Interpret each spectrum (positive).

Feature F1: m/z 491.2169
productMz = 101.0232 y = 1
productMz = 154.0496 y = 1
productMz = 164.0341 y = 1
productMz = 171.0763 y = 5 assignment = C7H11N2O3+
productMz = 176.0374 y = 1
productMz = 182.0446 y = 36 assignment = C8H8NO4+
productMz = 183.0480 y = 2
productMz = 183.1490 y = 5 assignment = C10H19N2O+
productMz = 199.0711 y = 2
productMz = 221.0589 y = 1
productMz = 229.1545 y = 100 assignment = C11H21N2O3+
productMz = 230.1581 y = 7
productMz = 245.0590 y = 1
productMz = 246.0428 y = 8 assignment = C9H12NO5S+
productMz = 263.0693 y = 13
productMz = 409.2076 y = 1
productMz = 427.2192 y = 2
Interpretation: The ion is C20H35N4O8S+. Likely class: Polypeptides. (p = 0.98). Observed at 84 s.

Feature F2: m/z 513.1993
productMz = 110.0712 y = 3
productMz = 128.0706 y = 1
productMz = 129.1021 y = 2
productMz = 150.8719 y = 1
productMz = 221.0893 y = 2
productMz = 251.1370 y = 2
productMz = 267.0771 y = 2
productMz = 285.0511 y = 3
productMz = 285.0872 y = 2
productMz = 334.1736 y = 24 assignment = C15H25N3NaO4+
productMz = 335.1768 y = 2
productMz = 336.1164 y = 13 assignment = C13H19N3NaO6+
productMz = 337.1198 y = 2
productMz = 398.1720 y = 12 assignment = C16H29N3NaO5S+
productMz = 400.1144 y = 9 assignment = C14H23N3NaO7S+
productMz = 401.1203 y = 1
productMz = 405.2108 y = 3
productMz = 408.1412 y = 1
productMz = 421.1679 y = 1
productMz = 422.1766 y = 1
productMz = 426.1558 y = 1
productMz = 449.2005 y = 100 assignment = C19H30N4NaO7+ (loss of CH4OS)
productMz = 450.2039 y = 15
productMz = 513.1987 y = 49 assignment = precursor
Interpretation: Likely formula C20H34N4O8S ([M+Na]+, ion C20H34N4NaO8S+). Likely class: Polypeptides. (p = 0.95). Observed at 85 s.

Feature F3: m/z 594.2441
productMz = 127.0867 y = 3
productMz = 129.1021 y = 2
productMz = 132.1018 y = 25 assignment = C6H14NO2+
productMz = 136.0756 y = 3
productMz = 138.0549 y = 100 assignment = C7H8NO2+
productMz = 139.0582 y = 5
productMz = 155.0814 y = 14 assignment = C7H11N2O2+
productMz = 202.0531 y = 44 assignment = C8H12NO3S+
productMz = 203.0566 y = 3
productMz = 217.0823 y = 2
productMz = 219.0798 y = 58
productMz = 220.0831 y = 4
productMz = 227.0661 y = 5 assignment = C9H11N2O5+
productMz = 243.0217 y = 2
productMz = 245.0768 y = 8 assignment = C9H13N2O6+
productMz = 247.1287 y = 3
productMz = 259.0756 y = 3
productMz = 277.0853 y = 9
productMz = 284.1238 y = 15 assignment = C12H18N3O5+
productMz = 294.1438 y = 3
productMz = 312.1551 y = 5 assignment = C14H22N3O5+
productMz = 330.1118 y = 3
productMz = 340.1501 y = 4
productMz = 348.1219 y = 16 assignment = C13H22N3O6S+
productMz = 356.1085 y = 2
productMz = 358.1606 y = 9 assignment = C15H24N3O7+
productMz = 364.1138 y = 2
productMz = 376.1709 y = 4
productMz = 392.1125 y = 8 assignment = C14H22N3O8S+
productMz = 399.1512 y = 12 assignment = C16H23N4O8+
productMz = 463.1490 y = 15 assignment = C17H27N4O9S+
productMz = 512.2319 y = 7
productMz = 530.2464 y = 7
productMz = 548.2369 y = 3
productMz = 576.2771 y = 2
productMz = 594.2479 y = 3 assignment = precursor
Interpretation: Likely formula C23H39N5O11S ([M+H]+, ion C23H40N5O11S+). (p = 0.93). Observed at 87 s.

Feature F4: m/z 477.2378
productMz = 110.0712 y = 2
productMz = 120.0807 y = 1
productMz = 124.0392 y = 4 assignment = C6H6NO2+
productMz = 129.1021 y = 1
productMz = 136.0757 y = 2
productMz = 150.0549 y = 16 assignment = C8H8NO2+
productMz = 151.0628 y = 13 assignment = C8H9NO2+•
productMz = 152.0454 y = 2
productMz = 157.0972 y = 6 assignment = C7H13N2O2+
productMz = 167.0809 y = 1
productMz = 168.0656 y = 6 assignment = C8H10NO3+
productMz = 171.1127 y = 3
productMz = 183.1494 y = 1
productMz = 185.0919 y = 2
productMz = 188.0374 y = 3
productMz = 199.1074 y = 2
productMz = 205.0641 y = 3
productMz = 214.0531 y = 39 assignment = C9H12NO3S+
productMz = 215.0561 y = 2
productMz = 229.1546 y = 100 assignment = C11H21N2O3+
productMz = 230.1134 y = 1
productMz = 230.1583 y = 8
productMz = 249.0901 y = 27
productMz = 250.0934 y = 2
productMz = 253.1180 y = 1
productMz = 279.1339 y = 3
productMz = 376.1870 y = 2
productMz = 395.2281 y = 1
productMz = 413.2409 y = 1
Interpretation: The ion is C20H37N4O7S+. Likely class: Polypeptides. (p = 0.95). Observed at 93 s.

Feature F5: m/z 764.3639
productMz = 110.0710 y = 6 assignment = C5H8N3+
productMz = 129.1022 y = 14 assignment = C6H13N2O+
productMz = 136.0616 y = 7 assignment = C5H6N5+
productMz = 167.0811 y = 4
productMz = 195.0763 y = 5 assignment = C9H11N2O3+
productMz = 196.0603 y = 10
productMz = 213.0867 y = 6 assignment = C9H13N2O4+
productMz = 217.1335 y = 44 assignment = C13H17N2O+
productMz = 218.1373 y = 4
productMz = 226.1549 y = 22 assignment = C11H20N3O2+
productMz = 227.1132 y = 5
productMz = 244.1655 y = 100 assignment = C11H22N3O3+
productMz = 245.0947 y = 4
productMz = 245.1281 y = 10 assignment = C14H17N2O2+
productMz = 259.0748 y = 12
productMz = 277.0851 y = 26
productMz = 292.1282 y = 6
productMz = 310.1395 y = 5
productMz = 356.1268 y = 7
productMz = 379.1314 y = 5
productMz = 391.2329 y = 6
productMz = 457.2076 y = 7
productMz = 475.1995 y = 9
productMz = 488.2866 y = 55
productMz = 489.2902 y = 10
productMz = 493.2103 y = 5
productMz = 521.2048 y = 11
productMz = 571.3230 y = 9
productMz = 635.3206 y = 7 assignment = C30H47N6O7S+
productMz = 682.3549 y = 30 assignment = C34H48N7O8+ (loss of CH6O2S)
productMz = 683.3553 y = 7
productMz = 700.3660 y = 74
productMz = 701.3699 y = 11
productMz = 746.3563 y = 12 assignment = C35H52N7O9S+ (loss of H2O)
productMz = 747.3554 y = 5
productMz = 764.3627 y = 48 assignment = precursor
Interpretation: Likely formula C35H53N7O10S ([M+H]+, ion C35H54N7O10S+). Likely class: Polypeptides. (p = 0.91). Observed at 107 s.
Candidates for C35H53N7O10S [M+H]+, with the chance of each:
  CS(=O)CCC(NC(=O)C(N)CCC(=O)O)C(=O)N1CCCC1C(=O)NC(Cc1ccccc1)C(=O)N1CCCC1C(=O)NC(CCCCN)C(=O)O (in silico), p=0.23
  not listed, p=0.77

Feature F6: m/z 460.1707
productMz = 102.0549 y = 1
productMz = 116.0705 y = 2
productMz = 128.0705 y = 1
productMz = 129.1020 y = 3
productMz = 136.0756 y = 20 assignment = C8H10NO+
productMz = 146.0599 y = 2
productMz = 159.1126 y = 1
productMz = 165.0545 y = 6 assignment = C9H9O3+
productMz = 181.0970 y = 1
productMz = 182.0810 y = 11 assignment = C9H12NO3+
productMz = 188.0705 y = 2
productMz = 191.0813 y = 3
productMz = 206.0810 y = 2
productMz = 229.1544 y = 3
productMz = 233.0919 y = 7 assignment = C12H13N2O3+
productMz = 234.0759 y = 1
productMz = 251.1024 y = 100 assignment = C12H15N2O4+
productMz = 252.1062 y = 6
productMz = 261.0868 y = 2
productMz = 279.0977 y = 4 assignment = C13H15N2O5+
productMz = 345.1440 y = 1
Interpretation: Likely formula C22H25N3O8 ([M+H]+, ion C22H26N3O8+). Likely class: Polypeptides. (p = 1.00). Observed at 109 s.
Candidates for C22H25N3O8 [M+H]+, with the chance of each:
  Asp-Tyr-Tyr, NC(CC(=O)O)C(=O)NC(Cc1ccc(O)cc1)C(=O)NC(Cc1ccc(O)cc1)C(=O)O, p=0.47
  not listed, p=0.53

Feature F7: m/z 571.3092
productMz = 110.0712 y = 6 assignment = C5H8N3+
productMz = 116.0706 y = 2
productMz = 120.0807 y = 1
productMz = 128.0705 y = 2
productMz = 129.1021 y = 4 assignment = C6H13N2O+
productMz = 130.0499 y = 1
productMz = 133.0607 y = 5 assignment = C4H9N2O3+
productMz = 197.1283 y = 2
productMz = 213.0868 y = 7 assignment = C9H13N2O4+
productMz = 215.1389 y = 11 assignment = C10H19N2O3+
productMz = 225.1235 y = 3
productMz = 227.1030 y = 1
productMz = 229.1549 y = 1
productMz = 230.1134 y = 100 assignment = C9H16N3O4+
productMz = 231.1171 y = 6
productMz = 243.1337 y = 15 assignment = C11H19N2O4+
productMz = 253.0927 y = 5
productMz = 292.1038 y = 1
productMz = 310.1137 y = 1
productMz = 329.1814 y = 4
productMz = 554.2357 y = 1
productMz = 571.3113 y = 2 assignment = precursor
Interpretation: Likely formula C25H42N6O9 ([M+H]+, ion C25H43N6O9+). Likely class: Polypeptides. (p = 0.97). Observed at 112 s.
Candidates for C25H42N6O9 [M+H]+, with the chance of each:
  CCC(C)C(NC(=O)C(N)CCC(=O)O)C(=O)NC(C(=O)N1CCCC1C(=O)NC(CC(N)=O)C(=O)O)C(C)C, p=0.49
  not listed, p=0.51

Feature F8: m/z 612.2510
productMz = 110.0712 y = 4 assignment = C5H8N3+
productMz = 120.0807 y = 15 assignment = C8H10N+
productMz = 128.0703 y = 8 assignment = C6H10NO2+
productMz = 129.1021 y = 11 assignment = C6H13N2O+
productMz = 130.0498 y = 8 assignment = C5H8NO3+
productMz = 140.0705 y = 12 assignment = C7H10NO2+
productMz = 144.0654 y = 7 assignment = C6H10NO3+
productMz = 166.0861 y = 31 assignment = C9H12NO2+
productMz = 167.0892 y = 5
productMz = 168.0652 y = 11 assignment = C8H10NO3+
productMz = 170.0445 y = 5 assignment = C7H8NO4+
productMz = 171.0762 y = 7 assignment = C7H11N2O3+
productMz = 185.0921 y = 11 assignment = C8H13N2O3+
productMz = 189.0868 y = 36 assignment = C7H13N2O4+
productMz = 199.0707 y = 5 assignment = C8H11N2O4+
productMz = 203.1024 y = 79 assignment = C8H15N2O4+
productMz = 204.1061 y = 4
productMz = 213.0867 y = 7 assignment = C9H13N2O4+
productMz = 217.0818 y = 100 assignment = C8H13N2O5+
productMz = 217.1184 y = 4 assignment = C9H17N2O4+
productMz = 231.0974 y = 92 assignment = C9H15N2O5+
productMz = 245.0761 y = 6 assignment = C9H13N2O6+
productMz = 249.1234 y = 6 assignment = C13H17N2O3+
productMz = 267.1336 y = 22 assignment = C13H19N2O4+
productMz = 277.1184 y = 5 assignment = C14H17N2O4+
productMz = 310.1036 y = 5 assignment = C13H16N3O6+
productMz = 314.1706 y = 5 assignment = C14H24N3O5+
productMz = 318.1443 y = 10 assignment = C16H20N3O4+
productMz = 328.1135 y = 19
productMz = 346.1240 y = 49 assignment = C13H20N3O8+
productMz = 347.1270 y = 7
productMz = 364.1498 y = 38 assignment = C17H22N3O6+
productMz = 429.1608 y = 7 assignment = C17H25N4O9+
productMz = 447.1712 y = 18 assignment = C17H27N4O10+
productMz = 448.1733 y = 6
productMz = 475.1814 y = 5
Interpretation: Likely formula C26H37N5O12 ([M+H]+, ion C26H38N5O12+). Likely class: Carboxylic acids and derivatives. (p = 1.00). Observed at 114 s.
Candidates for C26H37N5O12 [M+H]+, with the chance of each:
  CC(O)C(N)C(=O)NC(CCC(=O)O)C(=O)NC(CC(=O)O)C(=O)NC(C(=O)NC(Cc1ccccc1)C(=O)O)C(C)O (in silico), p=0.12
  not listed, p=0.88

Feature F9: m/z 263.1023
productMz = 101.0596 y = 1
productMz = 111.0440 y = 3
productMz = 117.0545 y = 2
productMz = 128.0341 y = 3
productMz = 128.0704 y = 1
productMz = 129.0544 y = 2
productMz = 130.0650 y = 7 assignment = C9H8N+
productMz = 132.0441 y = 1
productMz = 147.0650 y = 1
productMz = 157.0760 y = 100 assignment = C10H9N2+
productMz = 158.0599 y = 9 assignment = C10H8NO+
productMz = 158.0791 y = 6
productMz = 159.0915 y = 7 assignment = C10H11N2+
productMz = 169.0857 y = 2
productMz = 175.0864 y = 49 assignment = C10H11N2O+ (loss of C3H4O3)
productMz = 176.0898 y = 2
productMz = 185.0707 y = 3
productMz = 199.0865 y = 4
productMz = 201.1020 y = 6 assignment = C12H13N2O+ (loss of CH2O3)
productMz = 203.0812 y = 52 assignment = C11H11N2O2+ (loss of C2H4O2)
productMz = 204.0653 y = 2
productMz = 204.0848 y = 3
productMz = 217.0970 y = 7 assignment = C12H13N2O2+ (loss of CH2O2)
productMz = 221.0919 y = 37 assignment = C11H13N2O3+ (loss of C2H2O)
productMz = 222.0955 y = 3
productMz = 227.0813 y = 2
productMz = 245.0917 y = 15 assignment = C13H13N2O3+ (loss of H2O)
productMz = 246.0953 y = 1
productMz = 263.1024 y = 7 assignment = precursor
Interpretation: The ion is C13H15N2O4+. Likely class: Indoles and derivatives. (p = 1.00). Observed at 118 s.

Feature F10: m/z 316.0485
productMz = 110.0713 y = 1
productMz = 112.0392 y = 1
productMz = 120.0807 y = 2
productMz = 128.0705 y = 1
productMz = 129.1021 y = 2
productMz = 130.0498 y = 53 assignment = C5H8NO3+
productMz = 131.0532 y = 1
productMz = 138.9848 y = 2
productMz = 162.0219 y = 2
productMz = 166.9797 y = 8
productMz = 168.9953 y = 39 assignment = C7H5O3S+
productMz = 169.9988 y = 1
productMz = 184.9902 y = 36 assignment = C7H5O4S+
productMz = 185.9936 y = 1
productMz = 192.9952 y = 16 assignment = C9H5O3S+
productMz = 210.0217 y = 3
productMz = 210.0888 y = 2
productMz = 211.0058 y = 60 assignment = C9H7O4S+
productMz = 212.0094 y = 3
productMz = 228.0323 y = 3
productMz = 239.0005 y = 5 assignment = C10H7O5S+ (loss of C2H7NO2)
productMz = 252.0324 y = 17 assignment = C11H10NO4S+ (loss of CH2O2 + H2O)
productMz = 252.0889 y = 1
productMz = 253.0358 y = 1
productMz = 256.0272 y = 15 assignment = C10H10NO5S+ (loss of C2H4O2)
productMz = 257.0113 y = 100 assignment = C10H9O6S+ (loss of C2H5NO)
productMz = 258.0147 y = 4
productMz = 258.9839 y = 1
productMz = 270.0426 y = 2
productMz = 274.0378 y = 35 assignment = C10H12NO6S+ (loss of C2H2O)
productMz = 275.0408 y = 2
productMz = 275.1389 y = 6
productMz = 280.0277 y = 2
productMz = 298.0378 y = 11 assignment = C12H12NO6S+ (loss of H2O)
productMz = 299.0413 y = 1
productMz = 316.0487 y = 5 assignment = precursor
Interpretation: Likely formula C12H13NO7S ([M+H]+, ion C12H14NO7S+). Likely class: Carboxylic acids and derivatives. (p = 1.00). Observed at 129 s.

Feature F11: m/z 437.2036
productMz = 102.0548 y = 7 assignment = C4H8NO2+
productMz = 110.0713 y = 16 assignment = C5H8N3+
productMz = 116.0704 y = 9 assignment = C5H10NO2+
productMz = 120.0807 y = 100 assignment = C8H10N+
productMz = 122.0711 y = 5 assignment = C6H8N3+
productMz = 128.0704 y = 16 assignment = C6H10NO2+
productMz = 129.1021 y = 40 assignment = C6H13N2O+
productMz = 136.0755 y = 9 assignment = C8H10NO+
productMz = 143.1178 y = 9 assignment = C7H15N2O+
productMz = 166.0862 y = 83 assignment = C9H12NO2+
productMz = 167.0893 y = 5
productMz = 169.0971 y = 28 assignment = C8H13N2O2+
productMz = 173.0555 y = 9 assignment = C6H9N2O4+
productMz = 177.1022 y = 29 assignment = C10H13N2O+
productMz = 183.1126 y = 8 assignment = C9H15N2O2+
productMz = 187.1077 y = 34 assignment = C8H15N2O3+
productMz = 197.0917 y = 7 assignment = C9H13N2O3+
productMz = 205.0973 y = 5 assignment = C11H13N2O2+
productMz = 209.0917 y = 7 assignment = C10H13N2O3+
productMz = 215.1027 y = 74 assignment = C9H15N2O4+
productMz = 223.1076 y = 77 assignment = C11H15N2O3+
productMz = 224.1110 y = 6
productMz = 229.1184 y = 7 assignment = C10H17N2O4+
productMz = 229.1543 y = 4 assignment = C11H21N2O3+
productMz = 263.1387 y = 5 assignment = C14H19N2O3+
productMz = 264.1421 y = 5
productMz = 272.1241 y = 21 assignment = C11H18N3O5+
productMz = 274.1182 y = 20 assignment = C14H16N3O3+
productMz = 275.1391 y = 9 assignment = C15H19N2O3+
productMz = 281.1130 y = 23 assignment = C13H17N2O5+
productMz = 320.1239 y = 19 assignment = C15H18N3O5+
productMz = 338.1350 y = 15 assignment = C15H20N3O6+ (loss of C5H9NO)
productMz = 353.1491 y = 5
productMz = 373.1870 y = 16 assignment = C19H25N4O4+ (loss of CH2O2 + H2O)
productMz = 401.1717 y = 7
productMz = 419.1852 y = 7
Interpretation: Likely formula C20H28N4O7 ([M+H]+, ion C20H29N4O7+). Likely class: Polypeptides. (p = 0.98). Observed at 132 s.
Candidates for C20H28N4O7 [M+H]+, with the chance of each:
  CC(C)C(N)C(=O)NC(CC(=O)O)C(=O)NCC(=O)NC(Cc1ccccc1)C(=O)O (in silico), p=0.21
  not listed, p=0.79

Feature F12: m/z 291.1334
productMz = 120.0807 y = 57 assignment = C8H10N+
productMz = 121.0839 y = 3
productMz = 128.0705 y = 9 assignment = C6H10NO2+
productMz = 132.0113 y = 5
productMz = 132.1019 y = 2
productMz = 144.0807 y = 1
productMz = 153.0658 y = 1
productMz = 169.0858 y = 3
productMz = 200.1068 y = 3
productMz = 227.1176 y = 2
productMz = 229.0968 y = 2
productMz = 245.0953 y = 4
productMz = 245.1284 y = 100 assignment = C14H17N2O2+ (loss of CH2O2)
productMz = 246.1319 y = 9
productMz = 273.1232 y = 26 assignment = C15H17N2O3+ (loss of H2O)
productMz = 274.1267 y = 2
productMz = 291.1337 y = 3 assignment = precursor
Interpretation: The ion is C15H19N2O4+. Likely class: Carboxylic acids and derivatives. (p = 1.00). Observed at 136 s.

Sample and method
Organism or sample type: Streptomyces sp.
Instrument: Q Exactive
Preparation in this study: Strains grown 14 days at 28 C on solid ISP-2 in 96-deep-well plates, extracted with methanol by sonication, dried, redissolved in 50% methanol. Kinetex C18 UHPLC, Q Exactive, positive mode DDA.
Sample metadata: material: culture extract; time: 14 days; method: C18 reversed phase, positive mode DDA, Q Exactive; medium: ISP-2 agar; extract: methanol
Study: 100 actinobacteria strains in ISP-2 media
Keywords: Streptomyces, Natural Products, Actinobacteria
